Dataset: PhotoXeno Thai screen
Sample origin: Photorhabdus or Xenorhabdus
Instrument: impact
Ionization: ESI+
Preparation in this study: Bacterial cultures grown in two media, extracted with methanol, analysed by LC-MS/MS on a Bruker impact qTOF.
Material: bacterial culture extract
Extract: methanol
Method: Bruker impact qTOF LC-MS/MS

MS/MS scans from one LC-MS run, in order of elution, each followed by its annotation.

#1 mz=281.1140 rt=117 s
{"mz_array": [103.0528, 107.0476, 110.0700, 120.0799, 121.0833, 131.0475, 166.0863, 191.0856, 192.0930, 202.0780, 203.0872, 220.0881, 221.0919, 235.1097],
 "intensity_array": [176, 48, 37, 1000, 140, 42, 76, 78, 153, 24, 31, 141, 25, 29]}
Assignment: C13H17N2O5+; most likely C13H16N2O5 as [M+H]+. No structure assigned.
Peaks: 103.0528: C8H7+; 107.0476: C7H7O+; 131.0475: C9H7O+; 166.0863: C9H12NO2+

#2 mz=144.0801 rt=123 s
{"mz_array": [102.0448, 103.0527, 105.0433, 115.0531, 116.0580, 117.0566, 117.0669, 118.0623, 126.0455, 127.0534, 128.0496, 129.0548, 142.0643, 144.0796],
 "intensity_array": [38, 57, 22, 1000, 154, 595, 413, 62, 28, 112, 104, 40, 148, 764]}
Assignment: Composition C10H10N+; not identified further. Likely class: Indoles and derivatives.
Peaks: 103.0527: C8H7+ (C2H3N lost); 115.0531: C9H7+ (CH3N lost); 127.0534: C10H7+ (NH3 lost); 128.0496: C9H6N+ (CH4 lost); 144.0796: C10H10N+ precursor

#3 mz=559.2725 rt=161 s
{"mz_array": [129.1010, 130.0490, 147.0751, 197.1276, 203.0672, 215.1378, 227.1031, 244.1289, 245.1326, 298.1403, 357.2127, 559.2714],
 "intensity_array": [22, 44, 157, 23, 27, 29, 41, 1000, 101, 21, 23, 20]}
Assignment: Composition C23H39N6O10+; not identified further. Likely class: Polypeptides.
Peaks: 130.0490: C5H8NO3+; 147.0751: C5H11N2O3+; 559.2714: C23H39N6O10+ precursor

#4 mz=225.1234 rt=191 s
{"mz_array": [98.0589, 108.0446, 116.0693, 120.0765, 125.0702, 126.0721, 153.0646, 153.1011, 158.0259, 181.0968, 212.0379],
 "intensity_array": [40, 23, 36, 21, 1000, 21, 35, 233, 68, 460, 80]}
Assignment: Composition C11H17N2O3+; not identified further.
Peaks: 98.0589: C5H8NO+; 125.0702: C6H9N2O+; 153.1011: C8H13N2O+ (C3H4O2 lost); 181.0968: C9H13N2O2+ (C2H4O lost)

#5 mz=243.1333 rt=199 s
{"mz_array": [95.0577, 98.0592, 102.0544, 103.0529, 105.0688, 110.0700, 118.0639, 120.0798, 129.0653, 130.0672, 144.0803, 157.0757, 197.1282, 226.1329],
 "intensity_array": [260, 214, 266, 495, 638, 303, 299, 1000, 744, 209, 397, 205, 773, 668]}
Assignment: C11H19N2O4+; most likely C11H18N2O4 as [M+H]+. No structure assigned.
Peaks: 95.0577: C5H7N2+; 98.0592: C5H8NO+; 102.0544: C4H8NO2+; 103.0529: C8H7+; 105.0688: C8H9+; 118.0639: C8H8N+; 129.0653: C5H9N2O2+; 144.0803: C10H10N+ (CH9NO4 lost); 157.0757: C10H9N2+ (CH10O4 lost); 197.1282: C10H17N2O2+ (CH2O2 lost)

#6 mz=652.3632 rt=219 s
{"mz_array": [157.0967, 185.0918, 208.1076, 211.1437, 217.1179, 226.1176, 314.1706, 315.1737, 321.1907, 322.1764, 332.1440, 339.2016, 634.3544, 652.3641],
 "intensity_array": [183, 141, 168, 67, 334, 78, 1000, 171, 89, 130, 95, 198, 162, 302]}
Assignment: C30H50N7O9+; most likely C30H49N7O9 as [M+H]+. No structure assigned. Likely class: Polypeptides.
Peaks: 157.0967: C7H13N2O2+; 185.0918: C8H13N2O3+; 208.1076: C10H14N3O2+; 211.1437: C11H19N2O2+; 226.1176: C10H16N3O3+; 634.3544: C30H48N7O8+ (H2O lost); 652.3641: C30H50N7O9+ precursor

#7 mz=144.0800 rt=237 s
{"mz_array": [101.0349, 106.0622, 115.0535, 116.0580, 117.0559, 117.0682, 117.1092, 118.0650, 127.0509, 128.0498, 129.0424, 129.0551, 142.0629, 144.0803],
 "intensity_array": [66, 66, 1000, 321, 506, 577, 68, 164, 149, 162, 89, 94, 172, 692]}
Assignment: Composition C10H10N+; not identified further.
Peaks: 115.0535: C9H7+ (CH3N lost); 117.0682: C9H9+ (HCN lost); 118.0650: C8H8N+ (C2H2 lost); 128.0498: C9H6N+ (CH4 lost); 144.0803: C10H10N+ precursor

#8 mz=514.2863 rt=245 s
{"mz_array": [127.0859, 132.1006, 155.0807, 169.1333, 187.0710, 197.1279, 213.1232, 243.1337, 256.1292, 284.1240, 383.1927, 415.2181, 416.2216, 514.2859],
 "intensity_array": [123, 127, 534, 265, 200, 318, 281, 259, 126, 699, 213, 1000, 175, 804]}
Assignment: C23H40N5O8+; most likely C23H39N5O8 as [M+H]+. No structure assigned.
Peaks: 127.0859: C6H11N2O+; 132.1006: C6H14NO2+; 155.0807: C7H11N2O2+; 169.1333: C9H17N2O+; 187.0710: C7H11N2O4+; 197.1279: C10H17N2O2+; 213.1232: C10H17N2O3+; 284.1240: C12H18N3O5+; 514.2859: C23H40N5O8+ precursor

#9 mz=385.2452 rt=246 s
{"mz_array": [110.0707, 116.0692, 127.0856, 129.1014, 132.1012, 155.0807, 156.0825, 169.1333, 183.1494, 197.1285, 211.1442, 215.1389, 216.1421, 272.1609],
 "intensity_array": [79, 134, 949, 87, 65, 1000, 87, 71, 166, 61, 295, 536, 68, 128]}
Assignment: C18H33N4O5+; most likely C18H32N4O5 as [M+H]+. No structure assigned. Likely class: Polypeptides.
Peaks: 110.0707: C5H8N3+; 116.0692: C5H10NO2+; 127.0856: C6H11N2O+; 132.1012: C6H14NO2+; 155.0807: C7H11N2O2+; 169.1333: C9H17N2O+; 183.1494: C10H19N2O+; 197.1285: C10H17N2O2+
Possible structures for C18H32N4O5 [M+H]+ (probability): 9% CC(C)CC(N)C(=O)NCC(=O)N1CCCC1C(=O)NC(C(=O)O)C(C)C (in silico); 7% CCC(C)C(N)C(=O)NCC(=O)N1CCCC1C(=O)NC(C(=O)O)C(C)C (in silico); 84% none of these

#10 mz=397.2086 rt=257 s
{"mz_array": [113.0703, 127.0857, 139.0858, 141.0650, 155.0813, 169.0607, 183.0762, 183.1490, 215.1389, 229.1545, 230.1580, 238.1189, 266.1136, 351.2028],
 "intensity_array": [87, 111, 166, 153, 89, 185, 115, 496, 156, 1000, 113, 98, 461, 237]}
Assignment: C18H29N4O6+; most likely C18H28N4O6 as [M+H]+. No structure assigned. Likely class: Polypeptides.
Peaks: 113.0703: C5H9N2O+; 127.0857: C6H11N2O+; 139.0858: C7H11N2O+; 141.0650: C6H9N2O2+; 155.0813: C7H11N2O2+; 169.0607: C7H9N2O3+; 183.0762: C8H11N2O3+; 183.1490: C10H19N2O+; 351.2028: C17H27N4O4+ (CH2O2 lost)
Possible structures for C18H28N4O6 [M+H]+ (probability): 18% CCC(C)C(NC(=O)C1CCCN1C(=O)CNC(=O)C1CCC(=O)N1)C(=O)O (in silico); 5% CC(C)CC(NC(=O)C1CCCN1C(=O)CNC(=O)C1CCC(=O)N1)C(=O)O (in silico); 77% none of these

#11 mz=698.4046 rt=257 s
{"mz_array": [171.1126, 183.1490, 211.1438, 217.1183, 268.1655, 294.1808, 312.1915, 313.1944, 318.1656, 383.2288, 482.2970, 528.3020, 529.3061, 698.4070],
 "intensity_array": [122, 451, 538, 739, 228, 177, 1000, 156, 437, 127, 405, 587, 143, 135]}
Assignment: C32H56N7O10+; most likely C32H55N7O10 as [M+H]+. No structure assigned. Likely class: Polypeptides.
Peaks: 171.1126: C8H15N2O2+; 183.1490: C10H19N2O+; 211.1438: C11H19N2O2+; 698.4070: C32H56N7O10+ precursor

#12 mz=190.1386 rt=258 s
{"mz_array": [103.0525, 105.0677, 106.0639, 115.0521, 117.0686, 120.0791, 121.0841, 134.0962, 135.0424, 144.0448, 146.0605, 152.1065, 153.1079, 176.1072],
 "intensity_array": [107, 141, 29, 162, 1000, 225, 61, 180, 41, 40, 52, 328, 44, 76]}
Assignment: Unassigned.

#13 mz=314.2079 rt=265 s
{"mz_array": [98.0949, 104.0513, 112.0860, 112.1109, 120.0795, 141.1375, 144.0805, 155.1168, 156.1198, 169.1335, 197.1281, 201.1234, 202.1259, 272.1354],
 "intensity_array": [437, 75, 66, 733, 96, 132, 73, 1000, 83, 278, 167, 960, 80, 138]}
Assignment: Composition C15H28N3O4+; not identified further. Likely class: Carboxylic acids and derivatives.
Peaks: 98.0949: C6H12N+; 112.0860: C5H10N3+; 112.1109: C7H14N+; 141.1375: C8H17N2+; 144.0805: C10H10N+; 155.1168: C8H15N2O+; 169.1335: C9H17N2O+; 197.1281: C10H17N2O2+; 201.1234: C9H17N2O3+

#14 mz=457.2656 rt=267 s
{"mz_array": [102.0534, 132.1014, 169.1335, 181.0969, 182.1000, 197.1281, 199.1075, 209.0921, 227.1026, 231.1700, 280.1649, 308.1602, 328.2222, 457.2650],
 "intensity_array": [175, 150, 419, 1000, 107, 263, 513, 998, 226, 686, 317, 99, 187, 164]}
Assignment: C21H37N4O7+; most likely C21H36N4O7 as [M+H]+. No structure assigned. Likely class: Polypeptides.
Peaks: 102.0534: C4H8NO2+; 132.1014: C6H14NO2+; 169.1335: C9H17N2O+; 181.0969: C9H13N2O2+; 197.1281: C10H17N2O2+; 199.1075: C9H15N2O3+; 328.2222: C16H30N3O4+; 457.2650: C21H37N4O7+ precursor
Possible structures for C21H36N4O7 [M+H]+ (probability): 7% CC(C)CC(NC(=O)C(NC(=O)C1CCCN1C(=O)C(N)CCC(=O)O)C(C)C)C(=O)O (in silico); 4% CCC(C)C(NC(=O)C(NC(=O)C1CCCN1C(=O)C(N)CCC(=O)O)C(C)C)C(=O)O (in silico); 89% none of these

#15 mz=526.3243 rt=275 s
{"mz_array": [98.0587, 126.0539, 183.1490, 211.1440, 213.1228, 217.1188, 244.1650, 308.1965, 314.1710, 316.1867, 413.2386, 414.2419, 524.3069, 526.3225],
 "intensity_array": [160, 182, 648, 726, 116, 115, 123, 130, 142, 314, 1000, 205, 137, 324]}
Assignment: C25H44N5O7+; most likely C25H43N5O7 as [M+H]+. No structure assigned. Likely class: Polypeptides.
Peaks: 98.0587: C5H8NO+; 126.0539: C6H8NO2+; 183.1490: C10H19N2O+; 213.1228: C10H17N2O3+; 308.1965: C16H26N3O3+; 314.1710: C14H24N3O5+; 526.3225: C25H44N5O7+ precursor

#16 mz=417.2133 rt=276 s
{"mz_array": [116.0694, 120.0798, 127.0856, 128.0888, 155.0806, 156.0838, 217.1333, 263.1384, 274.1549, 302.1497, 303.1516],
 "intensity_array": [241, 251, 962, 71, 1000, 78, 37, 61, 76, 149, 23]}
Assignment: C21H29N4O5+; most likely C21H28N4O5 as [M+H]+. No structure assigned. Likely class: Polypeptides.
Peaks: 116.0694: C5H10NO2+; 127.0856: C6H11N2O+; 155.0806: C7H11N2O2+; 302.1497: C16H20N3O3+
Possible structures for C21H28N4O5 [M+H]+ (probability): 21% NCC(=O)N1CCCC1C(=O)NC(Cc1ccccc1)C(=O)N1CCCC1C(=O)O (in silico); 79% none of these

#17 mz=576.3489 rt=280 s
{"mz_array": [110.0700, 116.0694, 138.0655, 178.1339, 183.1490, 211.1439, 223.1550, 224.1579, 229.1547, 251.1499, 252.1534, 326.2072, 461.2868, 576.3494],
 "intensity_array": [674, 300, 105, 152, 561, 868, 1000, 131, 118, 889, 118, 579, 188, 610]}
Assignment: C28H46N7O6+; most likely C28H45N7O6 as [M+H]+. No structure assigned. Likely class: Polypeptides.
Peaks: 110.0700: C5H8N3+; 116.0694: C5H10NO2+; 138.0655: C6H8N3O+; 183.1490: C10H19N2O+; 211.1439: C11H19N2O2+; 576.3494: C28H46N7O6+ precursor
Possible structures for C28H45N7O6 [M+H]+ (probability): 30% CC(C)CC(NC(=O)C1CCCN1C(=O)C(CC(C)C)NC(=O)C(N)Cc1cnc[nH]1)C(=O)N1CCCC1C(=O)O; 4% CC(C)CC(N)C(=O)NC(Cc1cnc[nH]1)C(=O)N1CCCC1C(=O)NC(CC(C)C)C(=O)N1CCCC1C(=O)O (in silico); 66% none of these

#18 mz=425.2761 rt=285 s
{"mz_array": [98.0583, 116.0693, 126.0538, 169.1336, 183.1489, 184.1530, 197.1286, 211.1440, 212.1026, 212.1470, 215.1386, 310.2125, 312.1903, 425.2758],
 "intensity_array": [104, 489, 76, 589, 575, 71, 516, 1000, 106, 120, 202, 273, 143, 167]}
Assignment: C21H37N4O5+; most likely C21H36N4O5 as [M+H]+. No structure assigned.
Peaks: 98.0583: C5H8NO+; 116.0693: C5H10NO2+; 126.0538: C6H8NO2+; 169.1336: C9H17N2O+; 183.1489: C10H19N2O+; 212.1026: C9H14N3O3+; 215.1386: C10H19N2O3+; 425.2758: C21H37N4O5+ precursor
Possible structures for C21H36N4O5 [M+H]+ (probability): 14% CC(C)CC(N)C(=O)N1CCCC1C(=O)NC(C(=O)N1CCCC1C(=O)O)C(C)C (in silico); 4% CCC(C)C(N)C(=O)N1CCCC1C(=O)NC(C(=O)N1CCCC1C(=O)O)C(C)C (in silico); 82% none of these

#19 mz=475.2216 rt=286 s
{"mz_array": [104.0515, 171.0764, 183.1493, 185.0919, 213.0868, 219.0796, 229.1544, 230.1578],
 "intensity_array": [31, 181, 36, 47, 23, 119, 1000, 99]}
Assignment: Composition C20H35N4O7S+; not identified further.
Peaks: 171.0764: C7H11N2O3+; 185.0919: C8H13N2O3+

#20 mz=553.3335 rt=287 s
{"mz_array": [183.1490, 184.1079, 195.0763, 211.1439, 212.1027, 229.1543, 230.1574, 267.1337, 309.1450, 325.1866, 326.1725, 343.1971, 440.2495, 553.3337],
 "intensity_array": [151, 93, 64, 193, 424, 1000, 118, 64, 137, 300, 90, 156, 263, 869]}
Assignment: C26H45N6O7+; most likely C26H44N6O7 as [M+H]+. No structure assigned.
Peaks: 183.1490: C10H19N2O+; 195.0763: C9H11N2O3+; 211.1439: C11H19N2O2+; 309.1450: C15H21N2O5+; 325.1866: C15H25N4O4+; 553.3337: C26H45N6O7+ precursor

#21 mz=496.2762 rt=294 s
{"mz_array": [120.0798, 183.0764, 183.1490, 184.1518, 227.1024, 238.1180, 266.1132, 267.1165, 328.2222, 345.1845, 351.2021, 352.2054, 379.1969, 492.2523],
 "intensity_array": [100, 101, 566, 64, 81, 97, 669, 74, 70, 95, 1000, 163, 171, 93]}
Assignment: C23H38N5O7+; most likely C23H37N5O7 as [M+H]+. No structure assigned. Likely class: Polypeptides.
Peaks: 183.0764: C8H11N2O3+; 183.1490: C10H19N2O+; 345.1845: C17H29O7+; 379.1969: C18H27N4O5+
Possible structures for C23H37N5O7 [M+H]+ (probability): 15% CCC(C)C(NC(=O)C1CCCN1C(=O)CNC(=O)C1CCC(=O)N1)C(=O)NC(C(=O)O)C(C)C (in silico); 4% CC(C)CC(NC(=O)C1CCCN1C(=O)CNC(=O)C1CCC(=O)N1)C(=O)NC(C(=O)O)C(C)C (in silico); 81% none of these

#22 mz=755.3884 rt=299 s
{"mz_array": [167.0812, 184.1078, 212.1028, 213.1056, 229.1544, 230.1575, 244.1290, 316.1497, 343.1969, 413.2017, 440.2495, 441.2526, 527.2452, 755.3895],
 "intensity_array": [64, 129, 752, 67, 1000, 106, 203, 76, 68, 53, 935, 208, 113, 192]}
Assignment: C33H55N8O12+; most likely C33H54N8O12 as [M+H]+. No structure assigned.
Peaks: 167.0812: C8H11N2O2+; 184.1078: C8H14N3O2+; 755.3895: C33H55N8O12+ precursor

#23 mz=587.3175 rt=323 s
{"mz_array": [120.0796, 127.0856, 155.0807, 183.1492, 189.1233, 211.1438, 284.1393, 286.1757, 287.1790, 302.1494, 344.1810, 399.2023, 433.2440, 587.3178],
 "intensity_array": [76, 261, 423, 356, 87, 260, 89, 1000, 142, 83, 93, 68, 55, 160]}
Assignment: C29H43N6O7+; most likely C29H42N6O7 as [M+H]+. No structure assigned. Likely class: Polypeptides.
Peaks: 127.0856: C6H11N2O+; 155.0807: C7H11N2O2+; 183.1492: C10H19N2O+; 189.1233: C8H17N2O3+; 211.1438: C11H19N2O2+; 587.3178: C29H43N6O7+ precursor
Possible structures for C29H42N6O7 [M+H]+ (probability): 13% CC(C)CC(NC(=O)C1CCCN1C(=O)C(Cc1ccccc1)NC(=O)C1CCCN1C(=O)CN)C(=O)NCC(=O)O (in silico); 6% CCC(C)C(NC(=O)C1CCCN1C(=O)C(Cc1ccccc1)NC(=O)C1CCCN1C(=O)CN)C(=O)NCC(=O)O (in silico); 81% none of these

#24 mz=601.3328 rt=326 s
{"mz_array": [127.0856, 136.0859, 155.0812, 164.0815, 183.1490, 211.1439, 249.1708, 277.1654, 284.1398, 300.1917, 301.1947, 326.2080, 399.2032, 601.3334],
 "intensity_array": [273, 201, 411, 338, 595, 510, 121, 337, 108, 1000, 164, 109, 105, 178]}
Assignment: C30H45N6O7+; most likely C30H44N6O7 as [M+H]+. No structure assigned. Likely class: Polypeptides.
Peaks: 127.0856: C6H11N2O+; 136.0859: C7H10N3+; 155.0812: C7H11N2O2+; 164.0815: C8H10N3O+; 183.1490: C10H19N2O+; 211.1439: C11H19N2O2+; 249.1708: C13H21N4O+; 399.2032: C21H27N4O4+; 601.3334: C30H45N6O7+ precursor

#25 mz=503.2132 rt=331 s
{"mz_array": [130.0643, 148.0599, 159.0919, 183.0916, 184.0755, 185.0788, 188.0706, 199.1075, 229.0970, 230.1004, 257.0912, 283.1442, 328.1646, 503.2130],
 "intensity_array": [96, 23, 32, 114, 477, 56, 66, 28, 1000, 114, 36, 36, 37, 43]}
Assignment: No confident match or formula.

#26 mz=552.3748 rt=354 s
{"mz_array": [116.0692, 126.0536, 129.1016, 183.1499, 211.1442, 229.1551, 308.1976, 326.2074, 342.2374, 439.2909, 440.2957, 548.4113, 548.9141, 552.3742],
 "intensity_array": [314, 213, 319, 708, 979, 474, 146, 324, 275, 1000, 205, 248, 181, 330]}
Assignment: C28H50N5O6+; most likely C28H49N5O6 as [M+H]+. No structure assigned.
Peaks: 116.0692: C5H10NO2+; 126.0536: C6H8NO2+; 183.1499: C10H19N2O+; 308.1976: C16H26N3O3+; 326.2074: C16H28N3O4+; 552.3742: C28H50N5O6+ precursor
Possible structures for C28H49N5O6 [M+H]+ (probability): 9% CCC(C)C(N)C(=O)N1CCCC1C(=O)NC(C(=O)N1CCCC1C(=O)NC(C(=O)O)C(C)CC)C(C)CC (in silico); 4% CC(C)CC(N)C(=O)N1CCCC1C(=O)N1CCCC1C(=O)NC(CC(C)C)C(=O)NC(CC(C)C)C(=O)O; 87% none of these

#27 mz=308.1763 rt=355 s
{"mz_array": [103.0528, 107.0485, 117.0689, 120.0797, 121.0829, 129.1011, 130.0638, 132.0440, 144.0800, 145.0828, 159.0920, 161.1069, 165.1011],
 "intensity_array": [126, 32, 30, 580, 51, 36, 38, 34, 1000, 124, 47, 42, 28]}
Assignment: C19H22N3O+; most likely C19H21N3O as [M+H]+. No structure assigned. Likely class: Carboxylic acids and derivatives.
Peaks: 103.0528: C8H7+; 144.0800: C10H10N+; 159.0920: C10H11N2+; 161.1069: C10H13N2+
Possible structures for C19H21N3O [M+H]+ (probability): 21% 2-amino-N-[2-(1H-indol-3-yl)ethyl]-3-phenylpropanamide, NC(Cc1ccccc1)C(=O)NCCc1c[nH]c2ccccc12 (in silico); 79% none of these

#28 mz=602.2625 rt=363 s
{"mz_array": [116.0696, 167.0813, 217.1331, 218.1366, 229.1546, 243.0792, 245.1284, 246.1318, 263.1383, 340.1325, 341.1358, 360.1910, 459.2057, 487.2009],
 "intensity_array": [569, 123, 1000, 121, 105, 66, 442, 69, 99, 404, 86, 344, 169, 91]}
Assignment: C29H40N5O7S+; most likely C29H39N5O7S as [M+H]+. No structure assigned.
Peaks: 116.0696: C5H10NO2+; 167.0813: C8H11N2O2+; 487.2009: C24H31N4O5S+
Possible structures for C29H39N5O7S [M+H]+ (probability): 22% CSCCC(NC(=O)C1CCC(=O)N1)C(=O)N1CCCC1C(=O)NC(Cc1ccccc1)C(=O)N1CCCC1C(=O)O (in silico); 78% none of these

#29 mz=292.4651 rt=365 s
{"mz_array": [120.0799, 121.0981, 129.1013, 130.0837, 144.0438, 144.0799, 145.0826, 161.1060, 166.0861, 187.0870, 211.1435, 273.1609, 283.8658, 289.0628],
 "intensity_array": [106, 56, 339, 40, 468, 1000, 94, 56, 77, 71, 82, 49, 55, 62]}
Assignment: No confident match or formula.

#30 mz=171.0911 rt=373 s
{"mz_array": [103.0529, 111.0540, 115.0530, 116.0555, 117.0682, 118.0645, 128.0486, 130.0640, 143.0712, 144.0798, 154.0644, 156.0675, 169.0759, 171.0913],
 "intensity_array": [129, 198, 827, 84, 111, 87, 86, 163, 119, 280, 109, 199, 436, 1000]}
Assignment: Best formula C11H10N2 as [M+H]+; not identified further.
Peaks: 103.0529: C8H7+ (C3H4N2 lost); 115.0530: C9H7+ (C2H4N2 lost); 117.0682: C9H9+ (C2H2N2 lost); 118.0645: C8H8N+ (C3H3N lost); 128.0486: C9H6N+ (C2H5N lost); 130.0640: C9H8N+ (C2H3N lost); 144.0798: C10H10N+ (HCN lost); 154.0644: C11H8N+ (NH3 lost); 171.0913: C11H11N2+ precursor

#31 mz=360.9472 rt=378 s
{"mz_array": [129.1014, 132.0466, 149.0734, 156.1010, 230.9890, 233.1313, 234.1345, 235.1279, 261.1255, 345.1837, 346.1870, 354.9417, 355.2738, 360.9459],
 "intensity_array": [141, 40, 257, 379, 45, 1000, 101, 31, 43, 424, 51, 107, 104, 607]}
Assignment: No annotation.

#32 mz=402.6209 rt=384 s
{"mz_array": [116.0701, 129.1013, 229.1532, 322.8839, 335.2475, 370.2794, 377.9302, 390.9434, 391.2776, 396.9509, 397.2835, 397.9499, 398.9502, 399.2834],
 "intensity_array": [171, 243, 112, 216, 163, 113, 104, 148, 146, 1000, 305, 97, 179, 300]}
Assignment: No confident match or formula.

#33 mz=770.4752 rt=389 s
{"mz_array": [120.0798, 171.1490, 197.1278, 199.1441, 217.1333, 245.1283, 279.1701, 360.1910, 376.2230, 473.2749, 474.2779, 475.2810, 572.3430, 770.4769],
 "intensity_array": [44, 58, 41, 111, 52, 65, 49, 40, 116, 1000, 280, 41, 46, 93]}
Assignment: C40H64N7O8+; most likely C40H63N7O8 as [M+H]+. No structure assigned. Likely class: Polypeptides.
Peaks: 171.1490: C9H19N2O+; 197.1278: C10H17N2O2+; 199.1441: C10H19N2O2+; 217.1333: C13H17N2O+; 572.3430: C30H46N5O6+; 770.4769: C40H64N7O8+ precursor
Possible structures for C40H63N7O8 [M+H]+ (probability): 15% CC(C)CC(NC(=O)C(Cc1ccccc1)NC(=O)C1CCCN1C(=O)C1CCCN1C(=O)C(NC(=O)C(NC(=O)C(N)C(C)C)C(C)C)C(C)C)C(=O)O (in silico); 85% none of these
